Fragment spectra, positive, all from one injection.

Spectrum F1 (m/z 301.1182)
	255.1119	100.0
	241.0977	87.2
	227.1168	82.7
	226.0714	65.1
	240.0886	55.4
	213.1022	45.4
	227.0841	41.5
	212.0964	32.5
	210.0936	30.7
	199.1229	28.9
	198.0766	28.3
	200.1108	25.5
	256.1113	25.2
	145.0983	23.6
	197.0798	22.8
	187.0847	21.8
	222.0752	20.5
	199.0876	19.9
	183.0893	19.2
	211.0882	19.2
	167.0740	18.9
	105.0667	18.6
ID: Likely formula C16H16N2O4 ([M+H]+, ion C16H17N2O4+). Confidence 0.91. RT 2.2 min.
Assigned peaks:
  105.0667 = C3H9N2O2+ (C13H8O2 lost)
  183.0893 = C9H13NO3+•
  197.0798 = C10H13O4+ (C6H4N2 lost)
  198.0766 = C9H12NO4+ (C7H5N lost)
  199.0876 = C12H11N2O+ (C4H6O3 lost)
  199.1229 = C13H15N2+ (C3H2O4 lost)
  213.1022 = C13H13N2O+ (C3H4O3 lost)
  222.0752 = C11H12NO4+ (C5H5N lost)
  227.1168 = C14H15N2O+ (C2H2O3 lost)
  240.0886 = C14H12N2O2+•
  241.0977 = C14H13N2O2+ (C2H4O2 lost)
  255.1119 = C15H15N2O2+ (CH2O2 lost)

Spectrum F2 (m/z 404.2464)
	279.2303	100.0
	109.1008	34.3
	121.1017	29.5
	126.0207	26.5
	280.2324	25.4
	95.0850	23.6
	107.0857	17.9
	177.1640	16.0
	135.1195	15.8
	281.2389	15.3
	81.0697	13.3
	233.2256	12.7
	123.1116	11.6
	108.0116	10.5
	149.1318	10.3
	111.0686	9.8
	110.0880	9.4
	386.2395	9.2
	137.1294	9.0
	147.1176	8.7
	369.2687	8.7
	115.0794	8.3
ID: The ion is C20H38NO5S+. Confidence 0.97. RT 3.1 min.
Assigned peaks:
  81.0697 = C6H9+
  95.0850 = C7H11+
  107.0857 = C8H11+
  108.0116 = C2H6NO2S+
  109.1008 = C8H13+
  121.1017 = C9H13+
  147.1176 = C11H15+
  149.1318 = C11H17+
  177.1640 = C13H21+
  233.2256 = C17H29+ (C3H9NO5S lost)
  279.2303 = C18H31O2+ (C2H7NO3S lost)

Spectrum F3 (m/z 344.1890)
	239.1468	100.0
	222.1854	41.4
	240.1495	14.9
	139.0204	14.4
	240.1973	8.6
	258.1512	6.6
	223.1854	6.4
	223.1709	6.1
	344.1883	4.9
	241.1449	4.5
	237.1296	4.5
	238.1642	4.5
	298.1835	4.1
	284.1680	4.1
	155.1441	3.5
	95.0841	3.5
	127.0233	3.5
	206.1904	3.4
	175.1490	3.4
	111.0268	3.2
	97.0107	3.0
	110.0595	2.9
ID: Best ion formula, uncertain: C17H30NO4S+. Confidence 0.57. RT 2.5 min.
Assigned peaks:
  139.0204 = C7H7OS+
  222.1854 = C14H24NO+ (C3H6O3S lost)
  237.1296 = C14H21OS+ (C3H9NO3 lost)
  239.1468 = C14H23OS+ (C3H7NO3 lost)
  258.1512 = C13H24NO2S+ (C4H6O2 lost)
  284.1680 = C15H26NO2S+ (C2H4O2 lost)
  298.1835 = C16H28NO2S+ (CH2O2 lost)
  344.1883 = precursor

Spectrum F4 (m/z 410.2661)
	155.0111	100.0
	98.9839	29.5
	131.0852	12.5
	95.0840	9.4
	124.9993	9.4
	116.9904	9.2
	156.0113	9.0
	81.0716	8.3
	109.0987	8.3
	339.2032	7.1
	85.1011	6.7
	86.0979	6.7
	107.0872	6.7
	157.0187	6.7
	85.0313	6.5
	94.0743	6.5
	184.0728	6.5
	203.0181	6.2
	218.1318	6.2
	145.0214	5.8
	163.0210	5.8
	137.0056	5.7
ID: The ion is C19H41NO6P+. Confidence 0.90. RT 4.7 min.
Assigned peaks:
  85.1011 = C6H13+
  98.9839 = H4O4P+
  124.9993 = C2H6O4P+
  131.0852 = C10H11+
  155.0111 = C3H8O5P+
  184.0728 = C5H15NO4P+
Ranked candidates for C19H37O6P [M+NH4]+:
  CPA(16:0/0:0), CCCCCCCCCCCCCCCC(=O)OCC1COP(=O)(O)O1 (0.40)
  none of these (0.60)

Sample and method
Source: Mus musculus
Mass spectrometer: impact
Genotype: ApoE knockout
Material: feces
Study: ApoE-Knockout Mice Hypoxia Antibiotics
Accession: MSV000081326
